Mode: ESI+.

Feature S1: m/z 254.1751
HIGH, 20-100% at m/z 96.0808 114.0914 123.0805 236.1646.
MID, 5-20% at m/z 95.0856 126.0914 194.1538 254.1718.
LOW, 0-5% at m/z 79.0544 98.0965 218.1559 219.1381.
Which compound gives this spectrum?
Ion formula C14H24NO3+; adduct and structure open. Confidence 1.00. Elutes at 7.2 min.
Peak formulas, by exact mass: m/z 95.0856 C7H11+; m/z 96.0808 C6H10N+; m/z 98.0965 C6H12N+; m/z 114.0914 C6H12NO+; m/z 123.0805 C8H11O+; m/z 126.0914 C7H12NO+; m/z 194.1538 C12H20NO+ loss of C2H4O2; m/z 236.1646 C14H22NO2+ loss of H2O

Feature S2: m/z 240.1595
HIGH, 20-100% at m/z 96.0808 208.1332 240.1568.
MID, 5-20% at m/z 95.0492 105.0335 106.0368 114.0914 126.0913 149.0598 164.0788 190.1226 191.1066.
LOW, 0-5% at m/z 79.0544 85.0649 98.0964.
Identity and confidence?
Ion formula C13H22NO3+; adduct and structure open. Confidence 0.99. Elutes at 7.3 min.
Peak formulas, by exact mass: m/z 95.0492 C6H7O+; m/z 96.0808 C6H10N+; m/z 105.0335 C7H5O+; m/z 114.0914 C6H12NO+; m/z 126.0913 C7H12NO+; m/z 190.1226 C12H16NO+ loss of CH6O2; m/z 191.1066 C12H15O2+ loss of CH7NO; m/z 208.1332 C12H18NO2+ loss of CH4O; m/z 240.1568 C13H22NO3+ precursor

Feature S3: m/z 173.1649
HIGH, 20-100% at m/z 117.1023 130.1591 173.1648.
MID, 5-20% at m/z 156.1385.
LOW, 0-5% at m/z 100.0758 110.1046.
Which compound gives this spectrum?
C9H21N2O+; most likely C9H20N2O as [M+H]+. No structure assigned. Class: Organic carbonic acids and derivatives. Confidence 0.99. Elutes at 7.3 min.
Possible structures for C9H20N2O [M+H]+ (probability): 1,1-dibutylurea, CCCCN(CCCC)C(N)=O: 0.46; something else: 0.54
Peak formulas, by exact mass: m/z 117.1023 C5H13N2O+ loss of C4H8; m/z 130.1591 C8H20N+ loss of HNCO; m/z 156.1385 C9H18NO+ loss of NH3; m/z 173.1648 C9H21N2O+ precursor

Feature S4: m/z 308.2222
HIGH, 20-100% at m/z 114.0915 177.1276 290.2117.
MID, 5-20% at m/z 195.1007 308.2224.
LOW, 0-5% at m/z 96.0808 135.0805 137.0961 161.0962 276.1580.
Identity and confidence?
C18H30NO3+; most likely C18H29NO3 as [M+H]+. No structure assigned. Confidence 0.86. Elutes at 7.3 min.
Peak formulas, by exact mass: m/z 114.0915 C6H12NO+; m/z 137.0961 C9H13O+; m/z 177.1276 C12H17O+; m/z 290.2117 C18H28NO2+ loss of H2O; m/z 308.2224 C18H30NO3+ precursor

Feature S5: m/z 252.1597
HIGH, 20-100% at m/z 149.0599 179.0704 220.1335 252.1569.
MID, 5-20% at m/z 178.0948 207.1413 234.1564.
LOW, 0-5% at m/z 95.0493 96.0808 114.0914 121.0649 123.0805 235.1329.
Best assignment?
C14H22NO3+; most likely C14H21NO3 as [M+H]+. No structure assigned. Confidence 0.96. Elutes at 7.4 min.
Possible structures for C14H21NO3 [M+H]+ (probability): CCN(CC)C(=O)c1cccc(C(OC)OC)c1 (in silico): 0.14; N,N-diethyl-4-methoxy-3-(methoxymethyl)benzamide, CCN(CC)C(=O)c1ccc(OC)c(COC)c1: 0.04; something else: 0.82
Peak formulas, by exact mass: m/z 121.0649 C8H9O+; m/z 149.0599 C9H9O2+; m/z 179.0704 C10H11O3+ loss of C4H11N; m/z 220.1335 C13H18NO2+ loss of CH4O; m/z 252.1569 C14H22NO3+ precursor

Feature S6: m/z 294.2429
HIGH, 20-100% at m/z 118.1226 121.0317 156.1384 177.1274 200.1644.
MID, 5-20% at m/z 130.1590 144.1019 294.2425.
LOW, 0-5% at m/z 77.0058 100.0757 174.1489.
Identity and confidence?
Ion formula C18H32NO2+; adduct and structure open. Confidence 0.94. Elutes at 7.4 min.
Peak formulas, by exact mass: m/z 118.1226 C6H16NO+; m/z 130.1590 C8H20N+; m/z 144.1019 C7H14NO2+; m/z 156.1384 C9H18NO+; m/z 174.1489 C9H20NO2+; m/z 177.1274 C12H17O+; m/z 200.1644 C11H22NO2+ loss of C7H10; m/z 294.2425 C18H32NO2+ precursor

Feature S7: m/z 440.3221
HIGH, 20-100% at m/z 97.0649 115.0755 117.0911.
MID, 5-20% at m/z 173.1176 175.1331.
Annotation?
C21H46NO8+; most likely C21H42O8 as [M+NH4]+. No structure assigned. Class: Organooxygen compounds. Confidence 0.98. Elutes at 7.4 min.
Possible structures for C21H42O8 [M+NH4]+ (probability): CC(O)COC(C)COC(C)COC(C)COC(C)COC(C)COCC1CO1 (in silico): 0.13; something else: 0.87
Peak formulas, by exact mass: m/z 97.0649 C6H9O+; m/z 115.0755 C6H11O2+; m/z 117.0911 C6H13O2+; m/z 173.1176 C9H17O3+; m/z 175.1331 C9H19O3+

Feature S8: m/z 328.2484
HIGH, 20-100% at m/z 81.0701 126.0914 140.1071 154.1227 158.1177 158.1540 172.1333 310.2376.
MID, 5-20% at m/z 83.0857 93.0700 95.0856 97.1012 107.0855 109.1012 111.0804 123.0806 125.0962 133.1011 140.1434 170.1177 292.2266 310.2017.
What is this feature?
Ion formula C18H34NO4+; adduct and structure open. Confidence 1.00. Elutes at 7.4 min.
Peak formulas, by exact mass: m/z 81.0701 C6H9+; m/z 83.0857 C6H11+; m/z 93.0700 C7H9+; m/z 95.0856 C7H11+; m/z 97.1012 C7H13+; m/z 107.0855 C8H11+; m/z 109.1012 C8H13+; m/z 111.0804 C7H11O+; m/z 123.0806 C8H11O+; m/z 125.0962 C8H13O+; m/z 126.0914 C7H12NO+; m/z 133.1011 C10H13+; m/z 140.1071 C8H14NO+; m/z 140.1434 C9H18N+; m/z 154.1227 C9H16NO+; m/z 158.1177 C8H16NO2+; m/z 158.1540 C9H20NO+; m/z 170.1177 C9H16NO2+; m/z 172.1333 C9H18NO2+; m/z 292.2266 C18H30NO2+ loss of 2 H2O; m/z 310.2376 C18H32NO3+ loss of H2O

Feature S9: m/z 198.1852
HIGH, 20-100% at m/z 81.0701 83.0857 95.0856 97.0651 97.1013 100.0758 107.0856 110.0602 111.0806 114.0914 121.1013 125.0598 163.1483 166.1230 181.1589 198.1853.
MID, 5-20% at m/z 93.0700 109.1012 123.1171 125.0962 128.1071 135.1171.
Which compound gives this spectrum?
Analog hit: 3-hydroxylauric acid | CCCCCCCCCC(O)CC(=O)O | [M+H-H2O]+ | delta -0.9840 | +HN -O. That gives C12H24NO+. Probably O replaced by NH (such as acid to amide); the site is not known. The formula is firmer than the structure. Elutes at 7.5 min.
Peak formulas, by exact mass: m/z 81.0701 C6H9+; m/z 83.0857 C6H11+; m/z 93.0700 C7H9+; m/z 95.0856 C7H11+; m/z 97.0651 C6H9O+; m/z 97.1013 C7H13+; m/z 100.0758 C5H10NO+ loss of C7H14; m/z 107.0856 C8H11+ loss of C4H13NO; m/z 109.1012 C8H13+ loss of C4H11NO; m/z 111.0806 C7H11O+ loss of C5H13N; m/z 114.0914 C6H12NO+ loss of C6H12; m/z 121.1013 C9H13+ loss of C3H11NO; m/z 123.1171 C9H15+ loss of C3H9NO; m/z 125.0962 C8H13O+ loss of C4H11N; m/z 128.1071 C7H14NO+ loss of C5H10; m/z 135.1171 C10H15+ loss of C2H9NO; m/z 163.1483 C12H19+ loss of H2O + NH3; m/z 181.1589 C12H21O+ loss of NH3; m/z 198.1853 C12H24NO+ precursor

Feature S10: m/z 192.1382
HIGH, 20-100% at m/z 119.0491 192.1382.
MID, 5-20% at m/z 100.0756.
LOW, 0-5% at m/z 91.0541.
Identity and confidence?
[M+H]+ of C12H17NO: DEET, CCN(CC)C(=O)c1cccc(C)c1. Confidence 0.94. Elutes at 7.5 min.
Possible structures for C12H17NO [M+H]+ (probability): DEET, CCN(CC)C(=O)c1cccc(C)c1: 0.94; something else: 0.06
Peak formulas, by exact mass: m/z 100.0756 C5H10NO+ (*C(=O)N(CC)CC); m/z 119.0491 C8H7O+ (*C(=O)c1cccc(C)c1); m/z 192.1382 C12H18NO+ precursor

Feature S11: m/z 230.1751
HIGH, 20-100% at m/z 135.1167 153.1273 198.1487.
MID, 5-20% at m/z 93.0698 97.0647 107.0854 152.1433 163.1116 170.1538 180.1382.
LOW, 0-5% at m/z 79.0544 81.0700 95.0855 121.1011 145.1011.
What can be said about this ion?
C12H24NO3+; most likely C12H23NO3 as [M+H]+. No structure assigned. Confidence 1.00. Elutes at 7.5 min.
Peak formulas, by exact mass: m/z 81.0700 C6H9+; m/z 93.0698 C7H9+; m/z 95.0855 C7H11+; m/z 97.0647 C6H9O+; m/z 107.0854 C8H11+; m/z 135.1167 C10H15+ loss of C2H9NO3; m/z 152.1433 C10H18N+ loss of C2H6O3; m/z 153.1273 C10H17O+ loss of C2H7NO2; m/z 163.1116 C11H15O+ loss of CH9NO2; m/z 170.1538 C10H20NO+ loss of C2H4O2; m/z 180.1382 C11H18NO+ loss of CH6O2; m/z 198.1487 C11H20NO2+ loss of CH4O

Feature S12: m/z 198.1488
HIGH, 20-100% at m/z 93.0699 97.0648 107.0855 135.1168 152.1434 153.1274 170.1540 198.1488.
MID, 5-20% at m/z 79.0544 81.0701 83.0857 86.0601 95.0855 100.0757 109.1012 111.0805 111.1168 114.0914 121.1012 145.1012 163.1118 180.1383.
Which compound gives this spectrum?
Ion formula C11H20NO2+; adduct and structure open. Confidence 1.00. Elutes at 7.5 min.
Peak formulas, by exact mass: m/z 79.0544 C6H7+; m/z 81.0701 C6H9+; m/z 83.0857 C6H11+; m/z 86.0601 C4H8NO+; m/z 93.0699 C7H9+; m/z 95.0855 C7H11+; m/z 97.0648 C6H9O+; m/z 100.0757 C5H10NO+ loss of C6H10O; m/z 107.0855 C8H11+ loss of C3H9NO2; m/z 109.1012 C8H13+ loss of C3H7NO2; m/z 111.0805 C7H11O+ loss of C4H9NO; m/z 111.1168 C8H15+ loss of C3H5NO2; m/z 114.0914 C6H12NO+ loss of C5H8O; m/z 121.1012 C9H13+ loss of C2H7NO2; m/z 135.1168 C10H15+ loss of CH5NO2; m/z 145.1012 C11H13+ loss of 2 H2O + NH3; m/z 152.1434 C10H18N+ loss of CH2O2; m/z 153.1274 C10H17O+ loss of CH3NO; m/z 163.1118 C11H15O+ loss of H2O + NH3; m/z 170.1540 C10H20NO+ loss of CO; m/z 180.1383 C11H18NO+ loss of H2O; m/z 198.1488 C11H20NO2+ precursor

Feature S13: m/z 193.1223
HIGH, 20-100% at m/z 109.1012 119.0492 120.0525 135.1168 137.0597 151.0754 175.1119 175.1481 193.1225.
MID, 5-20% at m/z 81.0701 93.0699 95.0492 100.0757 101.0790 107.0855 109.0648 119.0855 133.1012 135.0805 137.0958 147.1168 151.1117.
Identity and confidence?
Ion formula C12H17O2+; adduct and structure open. Confidence 1.00. Elutes at 7.5 min.
Peak formulas, by exact mass: m/z 81.0701 C6H9+; m/z 93.0699 C7H9+; m/z 95.0492 C6H7O+ loss of C6H10O; m/z 107.0855 C8H11+ loss of C4H6O2; m/z 109.0648 C7H9O+ loss of C5H8O; m/z 109.1012 C8H13+ loss of C4H4O2; m/z 119.0492 C8H7O+ loss of C4H10O; m/z 119.0855 C9H11+ loss of C3H6O2; m/z 133.1012 C10H13+ loss of C2H4O2; m/z 135.0805 C9H11O+ loss of C3H6O; m/z 135.1168 C10H15+ loss of C2H2O2; m/z 137.0597 C8H9O2+ loss of C4H8; m/z 137.0958 C9H13O+ loss of C3H4O; m/z 147.1168 C11H15+ loss of CH2O2; m/z 151.0754 C9H11O2+ loss of C3H6; m/z 151.1117 C10H15O+ loss of C2H2O; m/z 175.1119 C12H15O+ loss of H2O; m/z 193.1225 C12H17O2+ precursor

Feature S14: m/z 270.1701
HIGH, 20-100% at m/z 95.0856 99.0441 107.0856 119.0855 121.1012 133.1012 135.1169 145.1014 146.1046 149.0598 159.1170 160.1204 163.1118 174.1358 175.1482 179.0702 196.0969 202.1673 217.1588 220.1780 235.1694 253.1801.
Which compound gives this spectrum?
Ion formula C14H24NO4+; adduct and structure open. Confidence 0.95. Elutes at 7.6 min.
Peak formulas, by exact mass: m/z 95.0856 C7H11+; m/z 99.0441 C5H7O2+; m/z 107.0856 C8H11+; m/z 119.0855 C9H11+; m/z 121.1012 C9H13+; m/z 133.1012 C10H13+; m/z 135.1169 C10H15+; m/z 145.1014 C11H13+; m/z 159.1170 C12H15+; m/z 163.1118 C11H15O+; m/z 175.1482 C13H19+ loss of CH5NO4; m/z 196.0969 C10H14NO3+ loss of C4H10O

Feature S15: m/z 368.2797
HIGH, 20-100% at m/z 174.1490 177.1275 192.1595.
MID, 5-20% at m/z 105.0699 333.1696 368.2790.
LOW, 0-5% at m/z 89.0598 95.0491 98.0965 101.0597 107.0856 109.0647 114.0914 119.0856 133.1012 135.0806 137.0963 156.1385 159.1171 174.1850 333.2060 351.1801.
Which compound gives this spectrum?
Ion formula C21H38NO4+; adduct and structure open. Confidence 1.00. Elutes at 7.6 min.
Peak formulas, by exact mass: m/z 98.0965 C6H12N+; m/z 101.0597 C5H9O2+; m/z 105.0699 C8H9+; m/z 119.0856 C9H11+; m/z 133.1012 C10H13+; m/z 135.0806 C9H11O+; m/z 137.0963 C9H13O+; m/z 174.1490 C9H20NO2+; m/z 174.1850 C10H24NO+; m/z 177.1275 C12H17O+; m/z 192.1595 C9H22NO3+; m/z 368.2790 C21H38NO4+ precursor

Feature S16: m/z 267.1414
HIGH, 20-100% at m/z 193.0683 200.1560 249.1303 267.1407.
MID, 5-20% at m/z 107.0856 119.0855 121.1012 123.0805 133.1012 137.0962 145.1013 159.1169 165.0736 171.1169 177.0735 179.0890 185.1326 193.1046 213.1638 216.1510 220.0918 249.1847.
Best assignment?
Ion formula C15H23O2S+; adduct and structure open. Confidence 0.91. Elutes at 7.6 min.
Peak formulas, by exact mass: m/z 107.0856 C8H11+; m/z 119.0855 C9H11+; m/z 121.1012 C9H13+; m/z 123.0805 C8H11O+; m/z 133.1012 C10H13+; m/z 137.0962 C9H13O+; m/z 145.1013 C11H13+; m/z 159.1169 C12H15+; m/z 165.0736 C10H13S+; m/z 171.1169 C13H15+ loss of C2H8O2S; m/z 177.0735 C11H13S+ loss of C4H10O2; m/z 179.0890 C11H15S+ loss of C4H8O2; m/z 185.1326 C14H17+ loss of CH6O2S; m/z 193.0683 C11H13OS+ loss of C4H10O; m/z 193.1046 C12H17S+ loss of C3H6O2; m/z 200.1560 C15H20+•; m/z 216.1510 C15H20O+•; m/z 249.1303 C15H21OS+ loss of H2O; m/z 267.1407 C15H23O2S+ precursor

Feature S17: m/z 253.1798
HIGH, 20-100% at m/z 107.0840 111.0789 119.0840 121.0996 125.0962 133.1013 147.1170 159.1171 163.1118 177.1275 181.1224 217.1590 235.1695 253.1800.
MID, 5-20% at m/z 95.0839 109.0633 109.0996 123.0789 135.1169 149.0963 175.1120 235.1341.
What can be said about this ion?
Ion formula C15H25O3+; adduct and structure open. Confidence 1.00. Elutes at 7.6 min.
Peak formulas, by exact mass: m/z 125.0962 C8H13O+; m/z 133.1013 C10H13+; m/z 135.1169 C10H15+; m/z 147.1170 C11H15+; m/z 149.0963 C10H13O+; m/z 159.1171 C12H15+ loss of C3H10O3; m/z 163.1118 C11H15O+ loss of C4H10O2; m/z 175.1120 C12H15O+ loss of C3H10O2; m/z 177.1275 C12H17O+ loss of C3H8O2; m/z 181.1224 C11H17O2+ loss of C4H8O; m/z 217.1590 C15H21O+ loss of 2 H2O; m/z 235.1695 C15H23O2+ loss of H2O; m/z 253.1800 C15H25O3+ precursor

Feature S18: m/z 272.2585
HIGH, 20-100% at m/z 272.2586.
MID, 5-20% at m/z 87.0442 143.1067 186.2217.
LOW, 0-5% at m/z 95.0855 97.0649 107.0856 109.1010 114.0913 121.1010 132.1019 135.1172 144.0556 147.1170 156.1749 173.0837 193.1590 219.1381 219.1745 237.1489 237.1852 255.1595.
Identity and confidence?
Ion formula C16H34NO2+; adduct and structure open. Confidence 1.00. Elutes at 7.6 min.
Peak formulas, by exact mass: m/z 87.0442 C4H7O2+; m/z 95.0855 C7H11+; m/z 97.0649 C6H9O+; m/z 107.0856 C8H11+; m/z 109.1010 C8H13+; m/z 114.0913 C6H12NO+; m/z 132.1019 C6H14NO2+; m/z 143.1067 C8H15O2+; m/z 147.1170 C11H15+; m/z 156.1749 C10H22N+; m/z 186.2217 C12H28N+ loss of C4H6O2; m/z 272.2586 C16H34NO2+ precursor

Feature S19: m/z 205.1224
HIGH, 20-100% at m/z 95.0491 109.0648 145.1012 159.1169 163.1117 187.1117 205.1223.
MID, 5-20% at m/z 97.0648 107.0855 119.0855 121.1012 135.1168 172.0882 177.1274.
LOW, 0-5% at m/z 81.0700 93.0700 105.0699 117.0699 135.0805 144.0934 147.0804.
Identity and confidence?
Ion formula C13H17O2+; adduct and structure open. Confidence 1.00. Elutes at 7.6 min.
Peak formulas, by exact mass: m/z 81.0700 C6H9+; m/z 95.0491 C6H7O+; m/z 97.0648 C6H9O+; m/z 105.0699 C8H9+; m/z 107.0855 C8H11+ loss of C5H6O2; m/z 109.0648 C7H9O+ loss of C6H8O; m/z 119.0855 C9H11+ loss of C4H6O2; m/z 121.1012 C9H13+ loss of C4H4O2; m/z 135.0805 C9H11O+ loss of C4H6O; m/z 135.1168 C10H15+ loss of C3H2O2; m/z 145.1012 C11H13+ loss of C2H4O2; m/z 159.1169 C12H15+ loss of CH2O2; m/z 163.1117 C11H15O+ loss of C2H2O; m/z 177.1274 C12H17O+ loss of CO; m/z 187.1117 C13H15O+ loss of H2O; m/z 205.1223 C13H17O2+ precursor

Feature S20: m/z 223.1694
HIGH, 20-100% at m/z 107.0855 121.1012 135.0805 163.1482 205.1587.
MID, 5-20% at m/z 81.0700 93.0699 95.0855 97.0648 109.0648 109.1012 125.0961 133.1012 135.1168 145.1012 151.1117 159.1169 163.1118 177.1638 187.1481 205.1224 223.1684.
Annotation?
C14H23O2+; most likely C14H22O2 as [M+H]+. No structure assigned. Confidence 0.84. Elutes at 7.7 min.
Peak formulas, by exact mass: m/z 81.0700 C6H9+; m/z 93.0699 C7H9+; m/z 95.0855 C7H11+; m/z 97.0648 C6H9O+; m/z 107.0855 C8H11+; m/z 109.0648 C7H9O+; m/z 109.1012 C8H13+; m/z 121.1012 C9H13+; m/z 125.0961 C8H13O+ loss of C6H10O; m/z 133.1012 C10H13+ loss of C4H10O2; m/z 135.0805 C9H11O+ loss of C5H12O; m/z 135.1168 C10H15+ loss of C4H8O2; m/z 145.1012 C11H13+ loss of C3H10O2; m/z 151.1117 C10H15O+ loss of C4H8O; m/z 159.1169 C12H15+ loss of C2H8O2; m/z 163.1118 C11H15O+ loss of C3H8O; m/z 163.1482 C12H19+ loss of C2H4O2; m/z 177.1638 C13H21+ loss of CH2O2; m/z 187.1481 C14H19+ loss of 2 H2O; m/z 205.1587 C14H21O+ loss of H2O; m/z 223.1684 C14H23O2+ precursor

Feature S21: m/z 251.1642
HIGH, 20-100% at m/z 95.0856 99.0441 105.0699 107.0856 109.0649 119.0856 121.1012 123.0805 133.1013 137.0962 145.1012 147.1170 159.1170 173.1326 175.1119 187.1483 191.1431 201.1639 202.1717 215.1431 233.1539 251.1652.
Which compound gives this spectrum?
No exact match. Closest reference: Walleminone, C=C1CC(O)C(O)C(C)C(=O)CC2C1CC2(C)C ([M+H-H2O]+ 235.1693), shifted by +15.9949 (+O). Ion formula C15H23O3+. The scaffold is a hypothesis. Elutes at 7.7 min.
Peak formulas, by exact mass: m/z 95.0856 C7H11+; m/z 99.0441 C5H7O2+; m/z 105.0699 C8H9+; m/z 107.0856 C8H11+; m/z 109.0649 C7H9O+; m/z 119.0856 C9H11+; m/z 121.1012 C9H13+; m/z 123.0805 C8H11O+; m/z 133.1013 C10H13+; m/z 137.0962 C9H13O+; m/z 145.1012 C11H13+; m/z 147.1170 C11H15+; m/z 159.1170 C12H15+ loss of C3H8O3; m/z 173.1326 C13H17+ loss of C2H6O3; m/z 175.1119 C12H15O+ loss of C3H8O2; m/z 191.1431 C13H19O+ loss of C2H4O2; m/z 215.1431 C15H19O+ loss of 2 H2O; m/z 233.1539 C15H21O2+ loss of H2O; m/z 251.1652 C15H23O3+ precursor

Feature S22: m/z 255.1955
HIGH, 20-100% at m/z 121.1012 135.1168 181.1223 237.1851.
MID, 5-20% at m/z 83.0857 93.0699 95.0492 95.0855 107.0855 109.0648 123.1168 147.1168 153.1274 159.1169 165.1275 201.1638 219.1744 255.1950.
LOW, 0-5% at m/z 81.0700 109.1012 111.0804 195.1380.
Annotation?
C15H27O3+; most likely C15H26O3 as [M+H]+. No structure assigned. Confidence 0.91. Elutes at 7.7 min.
Peak formulas, by exact mass: m/z 81.0700 C6H9+; m/z 83.0857 C6H11+; m/z 93.0699 C7H9+; m/z 95.0492 C6H7O+; m/z 95.0855 C7H11+; m/z 107.0855 C8H11+; m/z 109.0648 C7H9O+; m/z 109.1012 C8H13+; m/z 111.0804 C7H11O+; m/z 121.1012 C9H13+; m/z 123.1168 C9H15+; m/z 135.1168 C10H15+; m/z 153.1274 C10H17O+; m/z 159.1169 C12H15+ loss of C3H12O3; m/z 165.1275 C11H17O+ loss of C4H10O2; m/z 181.1223 C11H17O2+ loss of C4H10O; m/z 195.1380 C12H19O2+ loss of C3H8O; m/z 201.1638 C15H21+ loss of 3 H2O; m/z 219.1744 C15H23O+ loss of 2 H2O; m/z 237.1851 C15H25O2+ loss of H2O; m/z 255.1950 C15H27O3+ precursor

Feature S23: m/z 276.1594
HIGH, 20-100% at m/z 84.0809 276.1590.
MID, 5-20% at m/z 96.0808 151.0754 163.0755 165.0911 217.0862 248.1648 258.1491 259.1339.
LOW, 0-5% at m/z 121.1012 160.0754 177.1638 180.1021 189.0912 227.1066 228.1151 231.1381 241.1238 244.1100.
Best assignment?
Ion formula C16H22NO3+; adduct and structure open. Confidence 1.00. Elutes at 7.7 min.
Peak formulas, by exact mass: m/z 84.0809 C5H10N+; m/z 96.0808 C6H10N+; m/z 151.0754 C9H11O2+; m/z 163.0755 C10H11O2+; m/z 165.0911 C10H13O2+; m/z 177.1638 C13H21+ loss of C3HNO3; m/z 180.1021 C10H14NO2+ loss of C6H8O; m/z 189.0912 C12H13O2+ loss of C4H9NO; m/z 217.0862 C13H13O3+ loss of C3H9N; m/z 227.1066 C15H15O2+ loss of CH7NO; m/z 231.1381 C15H19O2+ loss of CH3NO; m/z 248.1648 C15H22NO2+ loss of CO; m/z 258.1491 C16H20NO2+ loss of H2O; m/z 259.1339 C16H19O3+ loss of NH3; m/z 276.1590 C16H22NO3+ precursor

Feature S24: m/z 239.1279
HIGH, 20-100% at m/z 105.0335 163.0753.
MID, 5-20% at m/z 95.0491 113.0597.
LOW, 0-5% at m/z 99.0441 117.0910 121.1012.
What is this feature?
C13H19O4+; most likely C13H18O4 as [M+H]+. No structure assigned. Confidence 0.99. Elutes at 7.7 min.
Peak formulas, by exact mass: m/z 95.0491 C6H7O+; m/z 99.0441 C5H7O2+; m/z 105.0335 C7H5O+; m/z 113.0597 C6H9O2+; m/z 163.0753 C10H11O2+ loss of C3H8O2

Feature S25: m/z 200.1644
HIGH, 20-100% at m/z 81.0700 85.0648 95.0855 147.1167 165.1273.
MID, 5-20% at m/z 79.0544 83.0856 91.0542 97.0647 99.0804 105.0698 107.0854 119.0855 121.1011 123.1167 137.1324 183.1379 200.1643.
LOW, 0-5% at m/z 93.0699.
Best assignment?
Ion formula C11H22NO2+; adduct and structure open. Confidence 0.96. Elutes at 7.7 min.
Peak formulas, by exact mass: m/z 79.0544 C6H7+; m/z 81.0700 C6H9+; m/z 83.0856 C6H11+; m/z 85.0648 C5H9O+; m/z 91.0542 C7H7+; m/z 93.0699 C7H9+; m/z 95.0855 C7H11+; m/z 97.0647 C6H9O+; m/z 99.0804 C6H11O+; m/z 105.0698 C8H9+ loss of C3H13NO2; m/z 107.0854 C8H11+ loss of C3H11NO2; m/z 119.0855 C9H11+ loss of C2H11NO2; m/z 121.1011 C9H13+ loss of C2H9NO2; m/z 123.1167 C9H15+ loss of C2H7NO2; m/z 137.1324 C10H17+ loss of CH5NO2; m/z 147.1167 C11H15+ loss of 2 H2O + NH3; m/z 165.1273 C11H17O+ loss of H2O + NH3; m/z 183.1379 C11H19O2+ loss of NH3; m/z 200.1643 C11H22NO2+ precursor

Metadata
Source given for the study: environmental samples
Acquired on: Q Exactive
Study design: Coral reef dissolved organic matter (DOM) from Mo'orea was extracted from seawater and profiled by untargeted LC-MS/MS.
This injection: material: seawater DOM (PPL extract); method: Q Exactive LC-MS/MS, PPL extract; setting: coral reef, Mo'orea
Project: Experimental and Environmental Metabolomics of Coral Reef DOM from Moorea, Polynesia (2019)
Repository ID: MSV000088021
